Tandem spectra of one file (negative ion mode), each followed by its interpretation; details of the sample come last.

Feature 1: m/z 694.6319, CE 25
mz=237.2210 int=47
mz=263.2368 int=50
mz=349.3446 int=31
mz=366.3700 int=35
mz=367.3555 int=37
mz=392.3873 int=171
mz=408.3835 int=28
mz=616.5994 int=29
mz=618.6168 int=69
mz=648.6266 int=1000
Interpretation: Composition C43H84NO5-; not identified further. Class: Sphingolipids. RT = 14.8 min.
Peaks: 237.2210: C16H29O-; 263.2368: C18H31O-; 392.3873: C26H50NO-; 648.6266: C42H82NO3-

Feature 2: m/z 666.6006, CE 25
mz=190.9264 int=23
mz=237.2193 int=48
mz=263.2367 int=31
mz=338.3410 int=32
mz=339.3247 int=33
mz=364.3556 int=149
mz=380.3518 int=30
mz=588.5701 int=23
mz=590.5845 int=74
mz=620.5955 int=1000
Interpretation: Composition C41H80NO5-; not identified further. Class: Sphingolipids. RT = 13.9 min.
Peaks: 364.3556: C24H46NO-; 590.5845: C39H76NO2-; 620.5955: C40H78NO3-

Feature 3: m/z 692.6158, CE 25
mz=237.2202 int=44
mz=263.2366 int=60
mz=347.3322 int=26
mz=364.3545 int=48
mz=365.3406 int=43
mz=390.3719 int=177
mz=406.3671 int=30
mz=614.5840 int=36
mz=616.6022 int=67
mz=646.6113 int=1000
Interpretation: Composition C43H82NO5-; not identified further. Class: Sphingolipids. RT = 13.8 min.
Peaks: 237.2202: C16H29O-; 263.2366: C18H31O-; 365.3406: C24H45O2-; 390.3719: C26H48NO-; 646.6113: C42H80NO3-

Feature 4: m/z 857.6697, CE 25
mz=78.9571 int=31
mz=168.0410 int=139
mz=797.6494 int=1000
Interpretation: [M+HCOO]- of SM 42:2;O2, C47H93N2O6P. RT = 12.4 min.
Peaks: 168.0410: C4H11NO4P-; 797.6494: C46H90N2O6P-

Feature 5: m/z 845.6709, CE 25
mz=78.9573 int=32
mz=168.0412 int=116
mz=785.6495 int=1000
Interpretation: Likely formula C46H93N2O6P ([M+HCOO]-, ion C47H94N2O8P-). Class: Sphingolipids. RT = 13.1 min.
Peaks: 168.0412: C4H11NO4P-; 785.6495: C45H90N2O6P-

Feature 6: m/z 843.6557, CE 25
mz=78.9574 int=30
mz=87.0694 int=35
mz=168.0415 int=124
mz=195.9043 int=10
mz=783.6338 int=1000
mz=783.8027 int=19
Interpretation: Level 3: SM 41:2;O2 | C46H91N2O6P | [M+HCOO]-. RT = 11.8 min.
Peaks: 168.0415: C4H11NO4P-; 783.6338: C45H88N2O6P-

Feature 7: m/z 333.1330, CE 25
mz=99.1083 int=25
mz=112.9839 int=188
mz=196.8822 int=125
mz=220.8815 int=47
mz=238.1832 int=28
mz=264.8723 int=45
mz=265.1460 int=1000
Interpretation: Not annotated. RT = 14.7 min

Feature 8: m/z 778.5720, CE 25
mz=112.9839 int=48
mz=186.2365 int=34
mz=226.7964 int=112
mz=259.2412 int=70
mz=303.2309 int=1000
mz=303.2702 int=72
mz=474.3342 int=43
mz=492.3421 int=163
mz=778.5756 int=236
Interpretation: Likely formula C45H82NO7P ([M-H]-, ion C45H81NO7P-). Class: Glycerophospholipids. RT = 12.3 min.
Peaks: 259.2412: C19H31-; 303.2309: C20H31O2-; 492.3421: C25H51NO6P-; 778.5756: C45H81NO7P- precursor

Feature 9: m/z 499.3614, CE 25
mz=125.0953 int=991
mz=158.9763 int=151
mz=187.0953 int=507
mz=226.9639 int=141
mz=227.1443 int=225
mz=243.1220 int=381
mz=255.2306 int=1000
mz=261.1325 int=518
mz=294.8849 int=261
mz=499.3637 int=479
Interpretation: No confident match or formula. RT = 13.1 min

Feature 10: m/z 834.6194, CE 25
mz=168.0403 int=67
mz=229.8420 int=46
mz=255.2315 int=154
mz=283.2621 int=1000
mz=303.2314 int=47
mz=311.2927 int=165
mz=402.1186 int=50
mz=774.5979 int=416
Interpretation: phosphatidylcholine; PC 18:0_18:0; C44H88NO8P; [M+HCOO]-. RT = 12.4 min.
Peaks: 255.2315: C16H31O2-; 283.2621: C18H35O2-; 303.2314: C20H31O2-; 311.2927: C20H39O2-; 774.5979: C43H85NO8P-

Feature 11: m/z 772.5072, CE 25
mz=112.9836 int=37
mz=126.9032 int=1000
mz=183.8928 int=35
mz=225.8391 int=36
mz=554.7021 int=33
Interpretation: No annotation. RT = 13.0 min

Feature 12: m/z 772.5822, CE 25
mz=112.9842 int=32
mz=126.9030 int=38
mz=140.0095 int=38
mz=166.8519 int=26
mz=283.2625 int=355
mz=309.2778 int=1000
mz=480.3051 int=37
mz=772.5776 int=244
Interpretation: Head-group and chain ions give phosphatidylethanolamine: PE 18:0_20:1, C43H84NO8P, [M-H]-. RT = 12.7 min.
Peaks: 283.2625: C18H35O2-; 309.2778: C20H37O2-; 772.5776: C43H83NO8P- precursor

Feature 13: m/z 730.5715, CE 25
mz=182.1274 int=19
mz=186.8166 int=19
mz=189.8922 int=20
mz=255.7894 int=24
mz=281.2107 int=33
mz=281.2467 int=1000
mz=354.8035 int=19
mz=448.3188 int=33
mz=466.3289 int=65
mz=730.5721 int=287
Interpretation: Likely formula C41H82NO7P ([M-H]-, ion C41H81NO7P-). Class: Glycerophospholipids. RT = 12.4 min.
Peaks: 281.2467: C18H33O2-; 730.5721: C41H81NO7P- precursor

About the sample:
Organism or sample type: Mus musculus
Instrument: Thermo Q Exactive Plus Orbitrap
Preparation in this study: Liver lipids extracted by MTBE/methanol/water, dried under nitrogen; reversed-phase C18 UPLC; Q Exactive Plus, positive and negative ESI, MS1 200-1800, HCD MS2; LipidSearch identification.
Material: liver
Method: negative mode, reversed phase C18
Treatment: normal diet
Time: 16 weeks
Genotype: wild type
Title: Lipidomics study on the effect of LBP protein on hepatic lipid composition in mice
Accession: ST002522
